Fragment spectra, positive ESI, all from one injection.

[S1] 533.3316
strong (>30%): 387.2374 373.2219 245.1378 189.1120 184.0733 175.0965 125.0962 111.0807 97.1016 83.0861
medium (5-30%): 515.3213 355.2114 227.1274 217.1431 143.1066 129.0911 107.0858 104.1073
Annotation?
C27H49O10+ fits the precursor and fragments; [M+H]+ of C27H48O10. Structure not assigned. It comes off at 270 s.
Fragment ions: 515.3213 C27H47O9+ loss of H2O | 387.2374 C20H35O7+ | 373.2219 C19H33O7+ | 355.2114 C19H31O6+ | 245.1378 C12H21O5+ | 227.1274 C12H19O4+ | 217.1431 C11H21O4+ | 189.1120 C9H17O4+ | 184.0733 C9H12O4+• | 175.0965 C8H15O4+ | 143.1066 C8H15O2+ | 129.0911 C7H13O2+ | 111.0807 C7H11O+ | 107.0858 C8H11+ | 97.1016 C7H13+ | 83.0861 C6H11+

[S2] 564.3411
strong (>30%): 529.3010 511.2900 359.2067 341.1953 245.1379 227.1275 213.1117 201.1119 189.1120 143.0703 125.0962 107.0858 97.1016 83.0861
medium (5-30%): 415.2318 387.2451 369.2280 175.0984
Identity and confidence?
Composition C27H50NO11+; not identified further. (p = 0.99). It comes off at 270 s.
Fragment ions: 529.3010 C27H45O10+ loss of H2O + NH3 | 511.2900 C27H43O9+ loss of 2 H2O + NH3 | 415.2318 C21H35O8+ | 369.2280 C20H33O6+ | 359.2067 C18H31O7+ | 341.1953 C18H29O6+ | 245.1379 C12H21O5+ | 227.1275 C12H19O4+ | 213.1117 C11H17O4+ | 201.1119 C10H17O4+ | 189.1120 C9H17O4+ | 175.0984 C11H13NO+• | 143.0703 C7H11O3+ | 107.0858 C8H11+ | 97.1016 C7H13+ | 83.0861 C6H11+

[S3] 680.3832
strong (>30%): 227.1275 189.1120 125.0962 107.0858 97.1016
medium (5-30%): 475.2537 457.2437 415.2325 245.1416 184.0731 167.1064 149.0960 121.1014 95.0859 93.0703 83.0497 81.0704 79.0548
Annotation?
Composition C32H58NO14+; not identified further. (p = 0.97). It comes off at 271 s.
Fragment ions: 475.2537 C23H39O10+ | 457.2437 C23H37O9+ | 415.2325 C21H35O8+ | 245.1416 C15H19NO2+• | 227.1275 C12H19O4+ | 189.1120 C9H17O4+ | 184.0731 C9H12O4+• | 167.1064 C10H15O2+ | 107.0858 C8H11+ | 97.1016 C7H13+ | 95.0859 C7H11+ | 93.0703 C7H9+ | 83.0497 C5H7O+ | 81.0704 C6H9+ | 79.0548 C6H7+

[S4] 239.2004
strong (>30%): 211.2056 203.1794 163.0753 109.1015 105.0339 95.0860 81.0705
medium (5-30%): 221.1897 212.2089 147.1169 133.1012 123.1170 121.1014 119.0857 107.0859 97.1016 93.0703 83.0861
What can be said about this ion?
Composition C15H27O2+; not identified further. (p = 1.00). It comes off at 277 s.
Fragment ions: 221.1897 C15H25O+ loss of H2O | 211.2056 C14H27O+ loss of CO | 203.1794 C15H23+ loss of 2 H2O | 123.1170 C9H15+ | 119.0857 C9H11+ | 109.1015 C8H13+ | 107.0859 C8H11+ | 97.1016 C7H13+ | 95.0860 C7H11+ | 93.0703 C7H9+ | 83.0861 C6H11+ | 81.0705 C6H9+

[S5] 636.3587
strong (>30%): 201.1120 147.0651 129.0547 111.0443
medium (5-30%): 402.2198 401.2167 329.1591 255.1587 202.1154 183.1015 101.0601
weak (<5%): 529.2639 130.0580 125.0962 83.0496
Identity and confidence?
Ion C30H54NO13+, likely [M+NH4]+ of C30H50O13; structure open. (p = 0.94). It comes off at 278 s.
Ranked candidates for C30H50O13 [M+NH4]+: O=C(O)CCCCC(=O)OCCCCOC(=O)CCCCC(=O)OCCCCOC(=O)CCCCC(=O)OCCCCO (in silico): 19% | other: 81%
Fragment ions: 401.2167 C20H33O8+ | 329.1591 C16H25O7+ | 255.1587 C14H23O4+ | 201.1120 C10H17O4+ | 183.1015 C10H15O3+ | 147.0651 C6H11O4+ | 129.0547 C6H9O3+ | 111.0443 C6H7O2+ | 101.0601 C5H9O2+ | 83.0496 C5H7O+

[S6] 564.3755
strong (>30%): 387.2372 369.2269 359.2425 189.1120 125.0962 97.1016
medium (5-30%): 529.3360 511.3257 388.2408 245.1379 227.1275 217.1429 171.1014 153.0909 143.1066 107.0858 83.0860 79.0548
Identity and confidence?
Ion C28H54NO10+, likely [M+NH4]+ of C28H50O10; structure open. (p = 0.96). It comes off at 283 s.
Fragment ions: 529.3360 C28H49O9+ loss of H2O + NH3 | 511.3257 C28H47O8+ loss of 2 H2O + NH3 | 387.2372 C20H35O7+ | 359.2425 C19H35O6+ | 245.1379 C12H21O5+ | 227.1275 C12H19O4+ | 217.1429 C11H21O4+ | 189.1120 C9H17O4+ | 171.1014 C9H15O3+ | 153.0909 C9H13O2+ | 143.1066 C8H15O2+ | 107.0858 C8H11+ | 97.1016 C7H13+ | 83.0860 C6H11+ | 79.0548 C6H7+

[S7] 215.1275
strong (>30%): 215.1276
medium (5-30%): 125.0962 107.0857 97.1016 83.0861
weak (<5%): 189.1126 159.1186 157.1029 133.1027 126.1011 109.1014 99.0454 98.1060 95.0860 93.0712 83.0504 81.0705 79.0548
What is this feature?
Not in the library, but it fragments like Azelaic acid (O=C(O)CCCCCCCC(=O)O) offset by +26.0157 = +C2H2. (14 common, 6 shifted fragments) Ion C11H19O4+, neutral C11H18O4. Reads as C2H2 more (two carbons and a double bond). The formula is firmer than the structure. It comes off at 285 s.
Fragment ions: 215.1276 C11H19O4+ (precursor) | 189.1126 C9H17O4+ loss of C2H2 | 109.1014 C8H13+ | 107.0857 C8H11+ | 97.1016 C7H13+ | 95.0860 C7H11+ | 83.0861 C6H11+ | 81.0705 C6H9+ | 79.0548 C6H7+

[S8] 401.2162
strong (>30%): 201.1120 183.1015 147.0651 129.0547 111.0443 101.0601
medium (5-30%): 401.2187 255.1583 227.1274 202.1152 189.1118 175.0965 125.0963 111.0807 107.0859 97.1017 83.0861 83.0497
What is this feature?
Composition C20H33O8+; not identified further. Class: Carboxylic acids and derivatives. (p = 1.00). It comes off at 287 s.
Fragment ions: 401.2187 C20H33O8+ (precursor) | 255.1583 C14H23O4+ | 227.1274 C12H19O4+ | 201.1120 C10H17O4+ | 189.1118 C9H17O4+ | 183.1015 C10H15O3+ | 175.0965 C8H15O4+ | 147.0651 C6H11O4+ | 129.0547 C6H9O3+ | 111.0807 C7H11O+ | 111.0443 C6H7O2+ | 107.0859 C8H11+ | 101.0601 C5H9O2+ | 97.1017 C7H13+ | 83.0861 C6H11+ | 83.0497 C5H7O+

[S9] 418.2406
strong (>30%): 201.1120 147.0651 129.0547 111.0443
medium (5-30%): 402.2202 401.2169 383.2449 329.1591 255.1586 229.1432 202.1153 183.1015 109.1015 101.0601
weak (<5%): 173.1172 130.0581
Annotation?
Composition C18H37NNaO8+; not identified further. This ion alone may not settle the call. (p = 0.91). It comes off at 287 s.
Fragment ions: 401.2169 C18H34NaO8+ loss of NH3 | 229.1432 C12H21O4+ | 201.1120 C10H17O4+ | 183.1015 C10H15O3+ | 173.1172 C9H17O3+ | 147.0651 C6H11O4+ | 129.0547 C6H9O3+ | 111.0443 C6H7O2+ | 109.1015 C8H13+ | 101.0601 C5H9O2+

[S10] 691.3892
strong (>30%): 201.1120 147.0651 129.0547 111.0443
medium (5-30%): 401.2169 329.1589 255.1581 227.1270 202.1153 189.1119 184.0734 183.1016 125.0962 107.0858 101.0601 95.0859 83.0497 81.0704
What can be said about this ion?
Composition C34H59O14+; not identified further. This ion alone may not settle the call. (p = 0.90). It comes off at 290 s.
Fragment ions: 401.2169 C20H33O8+ | 329.1589 C16H25O7+ | 201.1120 C10H17O4+ | 189.1119 C9H17O4+ | 183.1016 C10H15O3+ | 147.0651 C6H11O4+ | 129.0547 C6H9O3+ | 111.0443 C6H7O2+ | 107.0858 C8H11+ | 101.0601 C5H9O2+ | 95.0859 C7H11+ | 83.0497 C5H7O+ | 81.0704 C6H9+

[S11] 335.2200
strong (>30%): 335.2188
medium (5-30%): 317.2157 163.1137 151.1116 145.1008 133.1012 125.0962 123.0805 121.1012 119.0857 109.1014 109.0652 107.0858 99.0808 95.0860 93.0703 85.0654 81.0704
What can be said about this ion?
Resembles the [M+H-H2O]+ spectrum of FA 18:3;O2 (m/z 293.2111); the precursor differs by +C2H2O. 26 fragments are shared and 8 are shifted. That gives C20H31O4+. The link is tentative. It comes off at 291 s.
Fragment ions: 335.2188 C20H31O4+ (precursor) | 151.1116 C10H15O+ | 145.1008 C11H13+ | 133.1012 C10H13+ | 119.0857 C9H11+ | 109.1014 C8H13+ | 109.0652 C7H9O+ | 107.0858 C8H11+ | 95.0860 C7H11+ | 93.0703 C7H9+ | 85.0654 C5H9O+ | 81.0704 C6H9+

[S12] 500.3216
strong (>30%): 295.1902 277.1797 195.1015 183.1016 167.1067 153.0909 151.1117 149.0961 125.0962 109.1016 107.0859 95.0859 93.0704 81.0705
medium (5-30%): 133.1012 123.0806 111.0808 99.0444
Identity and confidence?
Composition C26H46NO8+; not identified further. (p = 0.98). It comes off at 291 s.
Fragment ions: 295.1902 C17H27O4+ | 277.1797 C17H25O3+ | 195.1015 C11H15O3+ | 183.1016 C10H15O3+ | 167.1067 C10H15O2+ | 153.0909 C9H13O2+ | 151.1117 C10H15O+ | 133.1012 C10H13+ | 111.0808 C7H11O+ | 109.1016 C8H13+ | 107.0859 C8H11+ | 99.0444 C5H7O2+ | 95.0859 C7H11+ | 93.0704 C7H9+ | 81.0705 C6H9+

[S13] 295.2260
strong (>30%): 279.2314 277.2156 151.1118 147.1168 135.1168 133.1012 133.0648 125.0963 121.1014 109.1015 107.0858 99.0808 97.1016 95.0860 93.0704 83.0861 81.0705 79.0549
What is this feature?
C18H30O3, [M+H]+: FA 18:3;O or an isomer (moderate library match). (fatty acid). It comes off at 293 s.
Fragment ions: 277.2156 C18H29O2+ loss of H2O | 151.1118 C10H15O+ | 147.1168 C11H15+ | 135.1168 C10H15+ | 133.1012 C10H13+ | 109.1015 C8H13+ | 107.0858 C8H11+ | 99.0808 C6H11O+ | 97.1016 C7H13+ | 95.0860 C7H11+ | 93.0704 C7H9+ | 83.0861 C6H11+ | 81.0705 C6H9+ | 79.0549 C6H7+

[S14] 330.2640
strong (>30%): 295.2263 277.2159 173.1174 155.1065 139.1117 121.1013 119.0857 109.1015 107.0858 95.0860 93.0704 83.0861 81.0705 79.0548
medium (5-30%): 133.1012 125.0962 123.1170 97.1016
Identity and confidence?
Ion C18H36NO4+, likely [M+NH4]+ of C18H32O4; structure open. (p = 0.96). It comes off at 294 s.
Fragment ions: 295.2263 C18H31O3+ loss of H2O + NH3 | 277.2159 C18H29O2+ loss of 2 H2O + NH3 | 173.1174 C9H17O3+ | 155.1065 C9H15O2+ | 139.1117 C9H15O+ | 133.1012 C10H13+ | 123.1170 C9H15+ | 119.0857 C9H11+ | 109.1015 C8H13+ | 107.0858 C8H11+ | 97.1016 C7H13+ | 95.0860 C7H11+ | 93.0704 C7H9+ | 83.0861 C6H11+ | 81.0705 C6H9+ | 79.0548 C6H7+

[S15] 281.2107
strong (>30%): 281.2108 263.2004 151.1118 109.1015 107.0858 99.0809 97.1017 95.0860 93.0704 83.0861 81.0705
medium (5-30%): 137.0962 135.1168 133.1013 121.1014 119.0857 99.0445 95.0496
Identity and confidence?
Ion C17H29O3+, likely [M+H]+ of C17H28O3; structure open. (p = 0.97). It comes off at 298 s.
Fragment ions: 281.2108 C17H29O3+ (precursor) | 263.2004 C17H27O2+ loss of H2O | 151.1118 C10H15O+ | 137.0962 C9H13O+ | 135.1168 C10H15+ | 133.1013 C10H13+ | 119.0857 C9H11+ | 109.1015 C8H13+ | 107.0858 C8H11+ | 99.0809 C6H11O+ | 99.0445 C5H7O2+ | 97.1017 C7H13+ | 95.0860 C7H11+ | 95.0496 C6H7O+ | 93.0704 C7H9+ | 83.0861 C6H11+ | 81.0705 C6H9+

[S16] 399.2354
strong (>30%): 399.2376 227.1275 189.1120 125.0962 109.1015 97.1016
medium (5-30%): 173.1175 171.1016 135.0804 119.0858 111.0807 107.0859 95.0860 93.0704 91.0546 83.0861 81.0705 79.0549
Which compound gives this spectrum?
Composition C21H35O7+; not identified further. May be an in-source fragment. (p = 0.94). It comes off at 303 s.
Fragment ions: 399.2376 C21H35O7+ (precursor) | 227.1275 C12H19O4+ | 189.1120 C9H17O4+ | 173.1175 C9H17O3+ | 171.1016 C9H15O3+ | 119.0858 C9H11+ | 111.0807 C7H11O+ | 109.1015 C8H13+ | 107.0859 C8H11+ | 97.1016 C7H13+ | 95.0860 C7H11+ | 93.0704 C7H9+ | 91.0546 C7H7+ | 83.0861 C6H11+ | 81.0705 C6H9+ | 79.0549 C6H7+

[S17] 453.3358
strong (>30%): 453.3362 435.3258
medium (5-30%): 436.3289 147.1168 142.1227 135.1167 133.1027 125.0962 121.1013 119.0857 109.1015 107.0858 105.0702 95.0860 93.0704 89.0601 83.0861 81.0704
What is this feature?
Composition C30H45O3+; not identified further. (p = 1.00). It comes off at 305 s.
Fragment ions: 453.3362 C30H45O3+ (precursor) | 435.3258 C30H43O2+ loss of H2O | 147.1168 C11H15+ | 135.1167 C10H15+ | 119.0857 C9H11+ | 109.1015 C8H13+ | 107.0858 C8H11+ | 105.0702 C8H9+ | 95.0860 C7H11+ | 93.0704 C7H9+ | 83.0861 C6H11+ | 81.0704 C6H9+

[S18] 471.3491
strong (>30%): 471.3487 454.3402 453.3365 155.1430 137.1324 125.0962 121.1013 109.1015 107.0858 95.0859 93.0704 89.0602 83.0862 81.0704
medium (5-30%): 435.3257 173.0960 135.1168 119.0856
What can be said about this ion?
Ion C30H47O4+, likely [M+H]+ of C30H46O4; structure open. (p = 0.82). It comes off at 305 s.
Ranked candidates for C30H46O4 [M+H]+: CC(C)C(=O)CCC(C)C1CCC2(C)C3=C(C(=O)CC12C)C1(C)CCC(O)C(C)(C)C1CC3=O: 11% | 11-Keto-beta-boswellic acid, CC1CCC2(C)CCC3(C)C(=CC(=O)C4C5(C)CCC(O)C(C)(C(=O)O)C5CCC43C)C2C1C: 4% | other: 85%
Fragment ions: 471.3487 C30H47O4+ (precursor) | 453.3365 C30H45O3+ loss of H2O | 435.3257 C30H43O2+ loss of 2 H2O | 173.0960 C12H13O+ | 155.1430 C10H19O+ | 137.1324 C10H17+ | 135.1168 C10H15+ | 119.0856 C9H11+ | 109.1015 C8H13+ | 107.0858 C8H11+ | 95.0859 C7H11+ | 93.0704 C7H9+ | 83.0862 C6H11+ | 81.0704 C6H9+

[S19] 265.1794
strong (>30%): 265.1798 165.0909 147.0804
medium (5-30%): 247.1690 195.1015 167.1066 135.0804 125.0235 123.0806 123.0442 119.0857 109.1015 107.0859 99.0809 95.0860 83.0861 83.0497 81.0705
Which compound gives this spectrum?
Composition C16H25O3+; not identified further. (p = 1.00). It comes off at 308 s.
Fragment ions: 265.1798 C16H25O3+ (precursor) | 247.1690 C16H23O2+ loss of H2O | 195.1015 C11H15O3+ loss of C5H10 | 167.1066 C10H15O2+ loss of C6H10O | 165.0909 C10H13O2+ | 147.0804 C10H11O+ | 125.0235 C6H5O3+ | 123.0442 C7H7O2+ | 119.0857 C9H11+ | 109.1015 C8H13+ | 107.0859 C8H11+ | 99.0809 C6H11O+ | 95.0860 C7H11+ | 83.0861 C6H11+ | 83.0497 C5H7O+ | 81.0705 C6H9+

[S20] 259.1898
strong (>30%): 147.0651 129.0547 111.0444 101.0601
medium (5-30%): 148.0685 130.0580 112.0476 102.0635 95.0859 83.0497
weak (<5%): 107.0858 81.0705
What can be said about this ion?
Level 3: C14H26O4 | [M+H]+ | dibutyladipate or isomer | CCCCOC(=O)CCCCC(=O)OCCCC. Compound class: Lipids and lipid-like molecules / Fatty Acyls. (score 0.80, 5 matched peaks). It comes off at 308 s.
Fragment ions: 147.0651 C6H11O4+ | 129.0547 C6H9O3+ | 111.0444 C6H7O2+ | 101.0601 C5H9O2+ | 83.0497 C5H7O+

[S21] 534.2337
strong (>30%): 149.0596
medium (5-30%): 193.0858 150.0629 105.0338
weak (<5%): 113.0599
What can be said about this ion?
Ion C27H36NO10+, likely [M+NH4]+ of C27H32O10; structure open. Class: Benzene and substituted derivatives. (p = 0.91). It comes off at 312 s.
Ranked candidates for C27H32O10 [M+NH4]+: O=C(CCCC(=O)OCCOCCOC(=O)c1ccccc1)OCCOCCOC(=O)c1ccccc1 (in silico): 17% | CC(CC(=O)OCCOCCOC(=O)c1ccccc1)C(=O)OCCOCCOC(=O)c1ccccc1 (in silico): 3% | other: 80%
Fragment ions: 193.0858 C11H13O3+ | 149.0596 C9H9O2+ | 113.0599 C6H9O2+ | 105.0338 C7H5O+

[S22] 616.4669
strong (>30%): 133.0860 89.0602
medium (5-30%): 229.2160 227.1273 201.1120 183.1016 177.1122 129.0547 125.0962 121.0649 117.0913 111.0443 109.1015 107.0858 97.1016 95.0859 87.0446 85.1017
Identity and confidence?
Ion C30H66NO11+, likely [M+NH4]+ of C30H62O11; structure open. Class: Organooxygen compounds. (p = 0.91). It comes off at 313 s.
Ranked candidates for C30H62O11 [M+NH4]+: CCCCCCCCCCOCCOCCOCCOCCOCCOCCOCCOCCOCCOCCO: 58% | other: 42%
Fragment ions: 229.2160 C14H29O2+ | 227.1273 C12H19O4+ | 201.1120 C10H17O4+ | 183.1016 C10H15O3+ | 177.1122 C8H17O4+ | 133.0860 C6H13O3+ | 129.0547 C6H9O3+ | 121.0649 C8H9O+ | 117.0913 C6H13O2+ | 111.0443 C6H7O2+ | 109.1015 C8H13+ | 107.0858 C8H11+ | 97.1016 C7H13+ | 95.0859 C7H11+ | 89.0602 C4H9O2+ | 87.0446 C4H7O2+ | 85.1017 C6H13+

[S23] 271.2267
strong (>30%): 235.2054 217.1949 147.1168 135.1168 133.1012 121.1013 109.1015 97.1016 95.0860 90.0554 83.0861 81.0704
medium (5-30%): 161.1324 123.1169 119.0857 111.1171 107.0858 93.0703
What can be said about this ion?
Ion C16H31O3+, likely [M+H]+ of C16H30O3; structure open. (p = 0.93). It comes off at 314 s.
Fragment ions: 235.2054 C16H27O+ loss of 2 H2O | 217.1949 C16H25+ loss of 3 H2O | 147.1168 C11H15+ | 135.1168 C10H15+ | 133.1012 C10H13+ | 123.1169 C9H15+ | 119.0857 C9H11+ | 111.1171 C8H15+ | 109.1015 C8H13+ | 107.0858 C8H11+ | 97.1016 C7H13+ | 95.0860 C7H11+ | 93.0703 C7H9+ | 83.0861 C6H11+ | 81.0704 C6H9+

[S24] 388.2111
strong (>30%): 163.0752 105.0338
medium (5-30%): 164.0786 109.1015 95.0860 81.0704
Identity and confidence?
Composition C22H30NO5+; not identified further. (p = 0.98). It comes off at 320 s.
Fragment ions: 163.0752 C10H11O2+ | 109.1015 C8H13+ | 105.0338 C7H5O+ | 95.0860 C7H11+ | 81.0704 C6H9+

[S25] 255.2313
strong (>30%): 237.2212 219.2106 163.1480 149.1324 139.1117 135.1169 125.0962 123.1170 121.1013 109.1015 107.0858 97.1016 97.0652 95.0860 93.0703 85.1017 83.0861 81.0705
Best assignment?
Composition C16H31O2+; not identified further. Class: Fatty Acyls. May be an in-source fragment. (p = 1.00). It comes off at 322 s.
Fragment ions: 237.2212 C16H29O+ loss of H2O | 219.2106 C16H27+ loss of 2 H2O | 139.1117 C9H15O+ | 135.1169 C10H15+ | 123.1170 C9H15+ | 109.1015 C8H13+ | 107.0858 C8H11+ | 97.1016 C7H13+ | 97.0652 C6H9O+ | 95.0860 C7H11+ | 93.0703 C7H9+ | 85.1017 C6H13+ | 83.0861 C6H11+ | 81.0705 C6H9+

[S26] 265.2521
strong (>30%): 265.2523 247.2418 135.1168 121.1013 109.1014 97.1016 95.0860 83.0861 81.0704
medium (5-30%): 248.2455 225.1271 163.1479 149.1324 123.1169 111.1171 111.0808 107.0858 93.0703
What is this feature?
Composition C18H33O+; not identified further. Class: Fatty Acyls. (p = 1.00). It comes off at 330 s.
Fragment ions: 265.2523 C18H33O+ (precursor) | 247.2418 C18H31+ loss of H2O | 163.1479 C12H19+ | 149.1324 C11H17+ | 135.1168 C10H15+ | 123.1169 C9H15+ | 111.1171 C8H15+ | 111.0808 C7H11O+ | 109.1014 C8H13+ | 107.0858 C8H11+ | 97.1016 C7H13+ | 95.0860 C7H11+ | 93.0703 C7H9+ | 83.0861 C6H11+ | 81.0704 C6H9+

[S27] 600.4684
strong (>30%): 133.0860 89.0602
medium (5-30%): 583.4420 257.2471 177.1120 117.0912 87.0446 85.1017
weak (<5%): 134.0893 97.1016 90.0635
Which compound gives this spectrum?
Ion C30H66NO10+, likely [M+NH4]+ of C30H62O10; structure open. Class: Organooxygen compounds. (p = 0.96). It comes off at 331 s.
Ranked candidates for C30H62O10 [M+NH4]+: CCCCCCCCCCOCC(C)OCC(C)OCCOCCOCCOCCOCCOCCOCCO: 51% | Polidocanol, CCCCCCCCCCCCOCCOCCOCCOCCOCCOCCOCCOCCOCCO: 3% | other: 46%
Fragment ions: 583.4420 C30H63O10+ loss of NH3 | 257.2471 C16H33O2+ | 177.1120 C8H17O4+ | 133.0860 C6H13O3+ | 117.0912 C6H13O2+ | 97.1016 C7H13+ | 89.0602 C4H9O2+ | 87.0446 C4H7O2+ | 85.1017 C6H13+

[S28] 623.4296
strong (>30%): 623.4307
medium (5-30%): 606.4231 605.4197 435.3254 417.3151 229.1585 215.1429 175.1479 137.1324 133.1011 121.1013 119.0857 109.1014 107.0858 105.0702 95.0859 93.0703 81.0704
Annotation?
Composition C39H59O6+; not identified further. (p = 0.96). It comes off at 332 s.
Fragment ions: 623.4307 C39H59O6+ (precursor) | 605.4197 C39H57O5+ loss of H2O | 435.3254 C30H43O2+ | 417.3151 C30H41O+ | 229.1585 C16H21O+ | 215.1429 C15H19O+ | 175.1479 C13H19+ | 137.1324 C10H17+ | 133.1011 C10H13+ | 119.0857 C9H11+ | 109.1014 C8H13+ | 107.0858 C8H11+ | 105.0702 C8H9+ | 95.0859 C7H11+ | 93.0703 C7H9+ | 81.0704 C6H9+

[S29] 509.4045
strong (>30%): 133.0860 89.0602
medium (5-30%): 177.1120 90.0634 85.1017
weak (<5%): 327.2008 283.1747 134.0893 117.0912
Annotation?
Ion C27H57O8+, likely [M+H]+ of C27H56O8; structure open. Class: Organooxygen compounds. (p = 0.99). It comes off at 333 s.
Ranked candidates for C27H56O8 [M+H]+: CCCCCCCCCCCCCOCCOCCOCCOCCOCCOCCOCCO: 13% | CC(C)CCCCCCCCCCOCCOCCOCCOCCOCCOCCOCCO: 9% | other: 78%
Fragment ions: 327.2008 C14H31O8+ | 283.1747 C12H27O7+ | 117.0912 C6H13O2+ | 85.1017 C6H13+

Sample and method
Source given for the study: environmental samples
Acquired on: Q-Exactive
Preparation in this study: Swabs of environmental surfaces, extracted and analysed by untargeted LC-MS/MS on a Q-Exactive.
Setting: human habitat
Material: environmental swab
Study: MS Human Habitat Group 2
Repository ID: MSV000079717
